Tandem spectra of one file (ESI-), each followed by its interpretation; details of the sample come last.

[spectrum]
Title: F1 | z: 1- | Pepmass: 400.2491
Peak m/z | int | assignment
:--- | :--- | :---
176.9337 | 0.02 | 
189.1434 | 0.03 | 
242.1929 | 0.03 | 
286.1818 | 0.03 | 
338.2491 | 0.03 | 
340.9823 | 0.06 | 
356.2595 | 0.86 | C23H34NO2- (CO2 lost)
360.9886 | 0.04 | 
382.2372 | 0.03 | 
382.3030 | 0.03 | 
400.2507 | 1.00 | C24H34NO4- precursor
ID: Ion C24H34NO4-, likely [M-H]- of C24H35NO4; structure open.
Ranked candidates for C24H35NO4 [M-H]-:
- CCCCCCCCCc1ccc(CNCC#CCC(C)(C(=O)O)C(=O)O)cc1, p=0.14
- Amiaspochalasin B, CC1=CC2C3C(C)=CCCC(O)CC3C(=O)OC23C(=O)NC(CC(C)C)C3C1C, p=0.04
- other, p=0.82

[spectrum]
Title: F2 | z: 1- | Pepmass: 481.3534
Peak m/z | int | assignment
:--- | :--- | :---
59.0139 | 0.04 | C2H3O2-
129.0921 | 0.01 | C7H13O2-
152.9958 | 0.01 | 
197.1551 | 0.01 | C12H21O2-
215.1658 | 0.05 | C12H23O3-
241.2175 | 0.02 | C15H29O2-
265.1815 | 0.02 | C16H25O3-
307.2644 | 0.09 | C20H35O2-
319.2656 | 0.04 | 
334.9988 | 0.01 | 
337.2744 | 0.02 | C21H37O3-
363.2552 | 0.01 | C22H35O4-
401.3421 | 0.03 | C27H45O2- (CH4O4 lost)
419.3530 | 0.06 | C27H47O3- (CH2O3 lost)
437.3640 | 0.12 | C27H49O4- (CO2 lost)
445.3314 | 0.01 | C28H45O4- (2 H2O lost)
463.3432 | 0.11 | C28H47O5- (H2O lost)
481.3534 | 1.00 | C28H49O6- precursor
ID: Ion C28H49O6-, likely [M-H]- of C28H50O6; structure open. Likely class: Fatty Acyls.

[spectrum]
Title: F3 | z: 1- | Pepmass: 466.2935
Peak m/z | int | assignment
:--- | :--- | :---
78.9591 | 0.02 | 
224.0696 | 0.09 | C7H15NO5P-
241.2174 | 1.00 | C15H29O2-
466.2939 | 0.24 | C22H45NO7P- precursor
ID: Composition C22H45NO7P-; not identified further. Likely class: Glycerophospholipids.

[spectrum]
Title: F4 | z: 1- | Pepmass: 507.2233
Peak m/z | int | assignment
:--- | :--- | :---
59.0139 | 0.05 | C2H3O2-
71.0139 | 0.05 | C3H3O2-
72.9932 | 0.03 | C2HO3-
75.0088 | 0.08 | C2H3O3-
85.0296 | 0.04 | C4H5O2-
87.0089 | 0.02 | 
97.0295 | 0.03 | C5H5O2-
113.0245 | 0.13 | C5H5O3-
175.0250 | 0.04 | C6H7O6-
193.0354 | 0.03 | 
280.2364 | 0.05 | 
281.2393 | 0.04 | 
282.2423 | 0.04 | 
284.9745 | 0.07 | 
287.2018 | 0.76 | C19H27O2-
331.1915 | 0.26 | C20H27O4-
463.2340 | 0.15 | C25H35O8- (CO2 lost)
507.2237 | 1.00 | C26H35O10- precursor
ID: Ion C26H35O10-, likely [M-H]- of C26H36O10; structure open.

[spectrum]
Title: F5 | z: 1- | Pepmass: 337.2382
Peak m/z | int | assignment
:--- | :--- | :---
59.0141 | 0.01 | 
96.9602 | 0.03 | 
115.0368 | 0.01 | 
170.9875 | 0.01 | 
255.2330 | 0.02 | C16H31O2- (C4H2O2 lost)
266.9862 | 0.03 | 
275.2382 | 0.14 | C19H31O- (CH2O3 lost)
277.0074 | 0.01 | 
293.2489 | 0.06 | C19H33O2- (CO2 lost)
296.9966 | 0.01 | 
316.9832 | 0.11 | 
319.2280 | 0.32 | C20H31O3- (H2O lost)
337.2385 | 1.00 | C20H33O4- precursor
ID: Ion C20H33O4-, likely [M-H]- of C20H34O4; structure open.

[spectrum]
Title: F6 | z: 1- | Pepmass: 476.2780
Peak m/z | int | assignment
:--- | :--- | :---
78.9591 | 0.02 | 
140.0119 | 0.03 | 
196.0381 | 0.11 | C5H11NO5P-
279.2330 | 1.00 | C18H31O2-
476.2784 | 0.21 | C23H43NO7P- precursor
ID: Fragments are those of a lysophosphatidylethanolamine. Mass fits LPE 18:2, C23H44NO7P, as [M-H]-.

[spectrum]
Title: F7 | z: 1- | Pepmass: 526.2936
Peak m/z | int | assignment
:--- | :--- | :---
59.0139 | 0.02 | 
78.9591 | 0.04 | 
140.0120 | 0.05 | C2H7NO4P-
196.0381 | 0.20 | C5H11NO5P-
214.0488 | 0.05 | C5H13NO6P-
285.2589 | 0.07 | C21H33-
329.2487 | 1.00 | C22H33O2-
526.2941 | 0.58 | C27H45NO7P- precursor
ID: Fragments are those of a lysophosphatidylethanolamine. Mass fits LPE 22:5, C27H46NO7P, as [M-H]-. The chain is known only by its carbons and double bonds.

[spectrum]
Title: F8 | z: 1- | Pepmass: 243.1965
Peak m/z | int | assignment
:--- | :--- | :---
59.0139 | 1.00 | C2H3O2-
243.1966 | 0.63 | C14H27O3- precursor
ID: Ion C14H27O3-, likely [M-H]- of C14H28O3; structure open.
Ranked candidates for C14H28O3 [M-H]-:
- hydroxytetradecanoate, CCCCCCCCCCCC(O)CC(=O)O, p=0.41
- other, p=0.59

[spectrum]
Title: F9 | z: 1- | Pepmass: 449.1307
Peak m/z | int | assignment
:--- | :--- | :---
96.9602 | 0.18 | HO4S-
351.1637 | 1.00 | C19H27O4S- (H2O4S lost)
369.1742 | 0.18 | C19H29O5S- (SO3 lost)
449.1312 | 0.32 | C19H29O8S2- precursor
ID: Ion C19H29O8S2-, likely [M-H]- of C19H30O8S2; structure open.
Ranked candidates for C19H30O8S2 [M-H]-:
- androstenediol (3beta,17beta) disulfate, CC12CCC(OS(=O)(=O)O)CC1=CCC1C2CCC2(C)C(OS(=O)(=O)O)CCC12, p=0.48
- CC12CCC(O)C=C1CCC1C2CCC2(C)C(OS(=O)(=O)OS(=O)(=O)O)CCC12, p=0.04
- other, p=0.48

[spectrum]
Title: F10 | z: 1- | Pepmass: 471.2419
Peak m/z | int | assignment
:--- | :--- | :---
96.9602 | 0.08 | HO4S-
224.0621 | 0.01 | 
351.1636 | 0.02 | C19H27O4S-
471.2423 | 1.00 | C24H39O7S- precursor
ID: Ion C24H39O7S-, likely [M-H]- of C24H40O7S; structure open. Likely class: Steroids and steroid derivatives.
Ranked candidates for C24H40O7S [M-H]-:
- CC(CCCOS(=O)(=O)O)C1CCCC2C1C(O)CC1C2C(O)CC2CC(=O)CCC21C, p=0.28
- Ursodeoxycholic acid 3-sulfate, CC(CCC(=O)O)C1CCC2C3C(O)CC4CC(OS(=O)(=O)O)CCC4(C)C3CCC12C, p=0.12
- CC(CCC(=O)O)C1CCC2C3CCC4CC(O)(OS(=O)(=O)O)CCC4(C)C3CCC12C, p=0.08
- Chenodeoxycholic acid sulfate, CC(CCC(=O)O)C1CCC2C3C(OS(=O)(=O)O)CC4CC(O)CCC4(C)C3CCC12C, p=0.07
- CC(CCC(=O)O)C1CCC2C3CCC4CC(OS(=O)(=O)O)CCC4(C)C3CC(O)C12C, p=0.06
- other, p=0.39

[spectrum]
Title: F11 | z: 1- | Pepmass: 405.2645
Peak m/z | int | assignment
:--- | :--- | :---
75.0088 | 0.03 | C2H3O3-
167.9400 | 0.02 | 
289.3300 | 0.02 | 
325.2531 | 0.08 | C23H33O- (CH4O4 lost)
343.2643 | 0.03 | C23H35O2- (CH2O3 lost)
364.9843 | 0.05 | 
387.2541 | 0.12 | C24H35O4- (H2O lost)
393.6781 | 0.02 | 
405.2650 | 1.00 | C24H37O5- precursor
ID: Ion C24H37O5-, likely [M-H]- of C24H38O5; structure open.
Ranked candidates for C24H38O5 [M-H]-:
- CC(CCC(=O)O)C1CCC2C3C(=CC(O)C12C)C1(C)CCC(O)CC1CC3O, p=0.26
- 3beta,7alpha,12alpha-Trihydroxychol-5-en-24-oic Acid, CC(CCC(=O)O)C1CCC2C3C(O)C=C4CC(O)CCC4(C)C3CC(O)C12C, p=0.22
- CC1C(=CC=C2CCCC3(C)C2CCC3C(C)C(O)CC(=O)O)CC(O)CC1O, p=0.10
- CC(CCC(=O)O)C1CCC2C3CCC4CC(O)CCC4(C)C3C(O)C(=O)C12C, p=0.07
- other, p=0.35

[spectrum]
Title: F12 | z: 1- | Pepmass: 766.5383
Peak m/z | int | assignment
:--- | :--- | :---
78.9591 | 0.03 | 
168.0431 | 0.05 | C4H11NO4P-
224.0694 | 0.05 | C7H15NO5P-
255.2329 | 0.56 | C16H31O2-
259.2430 | 0.08 | C19H31-
279.2327 | 0.03 | 
303.2329 | 1.00 | C20H31O2-
480.3092 | 0.08 | C23H47NO7P-
766.5383 | 0.43 | C43H77NO8P- precursor
ID: Composition C43H77NO8P-; not identified further. Likely class: Glycerophospholipids.

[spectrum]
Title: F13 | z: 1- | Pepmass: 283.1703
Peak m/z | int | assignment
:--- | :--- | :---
78.9190 | 0.15 | 
107.0503 | 0.19 | C7H7O-
163.1129 | 0.25 | C11H15O-
210.9764 | 0.01 | 
211.9836 | 0.01 | 
283.1704 | 1.00 | C19H23O2- precursor
ID: Ion C19H23O2-, likely [M-H]- of C19H24O2; structure open. Likely class: Benzene and substituted derivatives.
Ranked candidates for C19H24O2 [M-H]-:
- Cc1ccc(O)c(Cc2cc(C)cc(C(C)(C)C)c2O)c1, p=0.47
- Cc1ccc(O)c(Cc2cccc(CC(C)(C)C)c2O)c1, p=0.20
- Cc1ccc(O)c(Cc2ccc(C)c(C(C)(C)C)c2O)c1, p=0.11
- other, p=0.22

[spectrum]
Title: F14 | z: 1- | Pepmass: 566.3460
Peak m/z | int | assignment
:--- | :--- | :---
59.0139 | 0.12 | C2H3O2-
224.0695 | 0.10 | C7H15NO5P-
242.0798 | 0.02 | 
267.2331 | 1.00 | C17H31O2-
390.2326 | 0.04 | 
492.3098 | 0.46 | C24H47NO7P- (C3H6O2 lost)
ID: Composition C27H53NO9P-; not identified further. Likely class: Glycerophospholipids.

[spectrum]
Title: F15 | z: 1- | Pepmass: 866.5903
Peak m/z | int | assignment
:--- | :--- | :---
59.0139 | 0.14 | C2H3O2-
83.0253 | 0.03 | 
88.0628 | 0.04 | 
168.0434 | 0.04 | C4H11NO4P-
224.0698 | 0.04 | 
255.2331 | 0.23 | C16H31O2-
257.2273 | 0.04 | C19H29-
281.2483 | 0.11 | C18H33O2-
283.2645 | 0.23 | C18H35O2-
285.2592 | 0.05 | C21H33-
301.2174 | 0.32 | C20H29O2-
303.2330 | 0.17 | C20H31O2-
329.2489 | 0.36 | C22H33O2-
369.1745 | 0.05 | 
370.1771 | 0.06 | 
371.1734 | 0.05 | 
480.3102 | 0.05 | C23H47NO7P-
792.5541 | 1.00 | C45H79NO8P- (C3H6O2 lost)
ID: Fragments are those of a phosphatidylcholine. Mass fits PC 38:5, C46H82NO8P, as [M+CH3COO]-. Sum composition; the individual chains are not resolved.

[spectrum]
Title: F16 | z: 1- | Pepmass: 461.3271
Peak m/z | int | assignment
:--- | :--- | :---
59.0140 | 0.02 | C2H3O2-
75.0090 | 0.03 | C2H3O3-
78.9592 | 0.02 | 
85.0295 | 0.02 | C4H5O2-
113.0245 | 0.02 | C5H5O3-
113.0973 | 0.02 | C7H13O-
146.9072 | 0.01 | 
181.1232 | 0.02 | C11H17O2-
265.2184 | 0.01 | C17H29O2-
303.2334 | 0.02 | C20H31O2-
389.3067 | 0.07 | C25H41O3- (C3H4O2 lost)
399.3284 | 0.04 | C27H43O2- (CH2O3 lost)
417.3370 | 0.20 | C27H45O3- (CO2 lost)
420.9901 | 0.02 | 
425.3087 | 0.02 | 
440.9750 | 0.02 | 
443.3176 | 0.12 | C28H43O4- (H2O lost)
461.3277 | 1.00 | C28H45O5- precursor
ID: Ion C28H45O5-, likely [M-H]- of C28H46O5; structure open.
Ranked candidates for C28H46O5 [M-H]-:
- CC(C)C(=CCC(C)C1CCC2C3C(O)CC4CC(O)CCC4(C)C3CC(O)C12C)C(=O)O, p=0.10
- other, p=0.90

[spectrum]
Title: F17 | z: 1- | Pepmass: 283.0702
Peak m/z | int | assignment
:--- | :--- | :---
78.9190 | 0.15 | Br-
107.0503 | 0.01 | C7H7O-
163.1130 | 0.01 | C11H15O-
211.9847 | 0.01 | 
283.0703 | 1.00 | C14H20BrO- precursor
ID: Ion C14H20BrO-, likely [M-H]- of C14H21BrO; structure open.
Ranked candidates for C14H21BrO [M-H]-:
- 4-bromo-2,6-ditert-butylphenol, CC(C)(C)c1cc(Br)cc(C(C)(C)C)c1O, p=0.28
- other, p=0.72

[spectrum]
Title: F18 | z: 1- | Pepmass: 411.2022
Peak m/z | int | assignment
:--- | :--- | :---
59.0139 | 0.18 | C2H3O2-
71.0140 | 0.05 | C3H3O2-
75.0090 | 0.06 | C2H3O3-
85.0297 | 0.28 | C4H5O2-
95.0140 | 0.08 | C5H3O2-
99.0089 | 0.08 | C4H3O3-
103.0040 | 0.11 | C3H3O4-
103.1054 | 0.04 | 
113.0245 | 0.94 | C5H5O3-
119.9221 | 0.04 | 
175.0251 | 0.23 | C6H7O6-
193.0353 | 0.06 | C6H9O7-
235.1704 | 1.00 | C15H23O2-
251.8344 | 0.04 | 
260.1132 | 0.04 | 
260.9973 | 0.04 | 
390.9814 | 0.13 | 
398.1358 | 0.04 | 
ID: Composition C21H31O8-; not identified further.

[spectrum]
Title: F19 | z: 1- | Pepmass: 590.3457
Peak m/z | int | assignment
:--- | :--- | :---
53.9375 | 0.05 | 
82.9224 | 0.05 | 
94.9811 | 0.07 | 
153.1369 | 0.06 | 
305.2486 | 1.00 | C20H33O2-
481.1105 | 0.05 | 
530.3260 | 0.92 | C27H49NO7P- (C2H4O2 lost)
542.0637 | 0.06 | 
ID: LPC 20:3, C28H52NO7P, [M+HCOO]-; lysophosphatidylcholine by its class-specific fragments.

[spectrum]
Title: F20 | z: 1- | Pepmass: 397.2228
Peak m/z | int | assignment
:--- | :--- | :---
57.0346 | 0.04 | C3H5O-
59.0139 | 0.12 | C2H3O2-
71.0139 | 0.14 | C3H3O2-
72.9932 | 0.05 | C2HO3-
75.0088 | 0.44 | C2H3O3-
85.0296 | 0.22 | C4H5O2-
87.0088 | 0.09 | C3H3O3-
89.0245 | 0.03 | C3H5O3-
96.9602 | 0.04 | 
103.0037 | 0.02 | C3H3O4-
113.0245 | 0.23 | C5H5O3-
129.0195 | 0.03 | C5H5O4-
157.0143 | 0.02 | C6H5O5-
175.0248 | 0.02 | C6H7O6-
193.0352 | 0.03 | C6H9O7-
279.1967 | 0.02 | C17H27O3-
379.2132 | 0.02 | C21H31O6- (H2O lost)
397.2242 | 1.00 | C21H33O7- precursor
ID: Ion C21H33O7-, likely [M-H]- of C21H34O7; structure open.
Ranked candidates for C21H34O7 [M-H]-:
- CC1=CC(OC2OC(C(=O)O)C(O)C(O)C2O)C2C(C)CCC(C(C)C)C2C1, p=0.09
- CC(C)=CCCC(C)=CCCC(C)=CCOC1OC(C(=O)O)C(O)C(O)C1O, p=0.04
- other, p=0.87

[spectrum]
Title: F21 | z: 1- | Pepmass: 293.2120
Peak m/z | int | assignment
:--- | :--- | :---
59.0139 | 1.00 | C2H3O2-
71.0138 | 0.03 | 
78.9591 | 0.13 | 
96.9601 | 0.03 | 
220.1467 | 0.09 | 
221.1546 | 0.23 | C14H21O2- (C4H8O lost)
236.1055 | 0.29 | 
251.2381 | 0.06 | 
293.2119 | 0.60 | C18H29O3- precursor
ID: Composition C18H29O3-; not identified further. May be an in-source fragment.

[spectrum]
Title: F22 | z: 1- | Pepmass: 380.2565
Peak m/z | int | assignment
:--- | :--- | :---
64.9864 | 0.04 | 
78.9591 | 0.71 | O3P-
117.0021 | 0.04 | 
288.9578 | 0.04 | 
314.1281 | 0.04 | 
380.2575 | 1.00 | C18H39NO5P- precursor
ID: [M-H]- of SPBP 18:0;O2, C18H40NO5P.

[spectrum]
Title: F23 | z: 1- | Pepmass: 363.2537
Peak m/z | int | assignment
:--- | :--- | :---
59.0140 | 0.03 | C2H3O2-
69.0078 | 0.01 | 
88.0763 | 0.01 | 
116.8389 | 0.02 | 
131.9305 | 0.01 | 
137.9384 | 0.01 | 
141.0562 | 0.02 | C7H9O3-
177.1653 | 0.02 | C13H21-
263.1286 | 0.02 | C15H19O4-
281.2484 | 0.03 | C18H33O2- (C4H2O2 lost)
301.2531 | 0.08 | C21H33O- (CH2O3 lost)
302.9867 | 0.03 | 
319.2644 | 0.46 | C21H35O2- (CO2 lost)
322.9930 | 0.06 | 
342.9799 | 0.06 | 
343.0020 | 0.02 | 
345.2432 | 0.09 | C22H33O3- (H2O lost)
363.2542 | 1.00 | C22H35O4- precursor
ID: Ion C22H35O4-, likely [M-H]- of C22H36O4; structure open.

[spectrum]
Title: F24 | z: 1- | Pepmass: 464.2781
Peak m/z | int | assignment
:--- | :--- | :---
78.9592 | 0.03 | 
140.0120 | 0.03 | 
196.0380 | 0.09 | C5H11NO5P-
255.2330 | 0.04 | C16H31O2-
267.2331 | 1.00 | C17H31O2-
420.3570 | 0.05 | 
464.2787 | 0.45 | C22H43NO7P- precursor
ID: [M-H]- of LPE 17:1, C22H44NO7P (rule-based lipid annotation).

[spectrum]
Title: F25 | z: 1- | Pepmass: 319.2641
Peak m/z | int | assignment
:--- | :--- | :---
59.0139 | 0.16 | C2H3O2-
87.8702 | 0.01 | 
96.9696 | 0.01 | 
107.0867 | 0.01 | C8H11-
131.9774 | 0.01 | 
166.9829 | 0.01 | 
177.1650 | 0.05 | C13H21-
223.2061 | 0.01 | C15H27O- (C6H8O lost)
237.1864 | 0.01 | C15H25O2- (C6H10 lost)
239.0142 | 0.01 | 
275.2383 | 0.02 | C19H31O- (C2H4O lost)
275.2747 | 0.09 | C20H35- (CO2 lost)
278.9861 | 0.03 | 
298.9925 | 0.02 | 
301.2538 | 0.09 | C21H33O- (H2O lost)
319.2643 | 1.00 | C21H35O2- precursor
ID: Composition C21H35O2-; not identified further.

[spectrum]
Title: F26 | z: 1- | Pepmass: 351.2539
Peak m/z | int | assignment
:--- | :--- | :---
96.9602 | 0.07 | 
289.2538 | 0.15 | C20H33O- (CH2O3 lost)
307.2645 | 0.23 | C20H35O2- (CO2 lost)
333.2439 | 0.26 | C21H33O3- (H2O lost)
351.2544 | 1.00 | C21H35O4- precursor
ID: Ion C21H35O4-, likely [M-H]- of C21H36O4; structure open. Likely class: Fatty Acyls.
Ranked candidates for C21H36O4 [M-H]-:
- 5-(7-carboxyheptyl)-2-hexylcyclohex-3-ene-1-carboxylic acid, CCCCCCC1C=CC(CCCCCCCC(=O)O)CC1C(=O)O, p=0.25
- 2-[2-(2-cyclohex-2-en-1-ylpropyl)octyl]butanedioic acid, CCCCCCC(CC(CC(=O)O)C(=O)O)CC(C)C1C=CCCC1, p=0.03
- other, p=0.72

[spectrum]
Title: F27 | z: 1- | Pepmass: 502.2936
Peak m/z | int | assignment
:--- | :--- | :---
78.9591 | 0.03 | 
140.0120 | 0.04 | 
196.0381 | 0.12 | C5H11NO5P-
214.0489 | 0.03 | 
305.2487 | 1.00 | C20H33O2-
502.2941 | 0.36 | C25H45NO7P- precursor
ID: [M-H]- of LPE 20:3, C25H46NO7P (rule-based lipid annotation).

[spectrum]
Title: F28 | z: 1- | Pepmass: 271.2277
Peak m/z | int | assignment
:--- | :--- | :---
71.0503 | 0.02 | C4H7O-
183.1756 | 0.03 | C12H23O- (C4H8O2 lost)
197.1913 | 0.03 | C13H25O- (C3H6O2 lost)
225.2226 | 0.07 | C15H29O- (CH2O2 lost)
253.2173 | 0.02 | C16H29O2- (H2O lost)
269.2125 | 0.01 | 
271.2280 | 1.00 | C16H31O3- precursor
ID: Composition C16H31O3-; not identified further. Likely class: Fatty Acyls. May be an in-source fragment.

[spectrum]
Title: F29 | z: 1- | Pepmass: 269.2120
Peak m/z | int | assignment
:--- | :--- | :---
59.0139 | 0.56 | C2H3O2-
71.0139 | 0.02 | 
197.1909 | 0.08 | C13H25O- (C3H4O2 lost)
211.1711 | 0.01 | 
228.9891 | 0.02 | 
248.9957 | 0.02 | 
251.2015 | 0.02 | 
269.2122 | 1.00 | C16H29O3- precursor
ID: Composition C16H29O3-; not identified further.
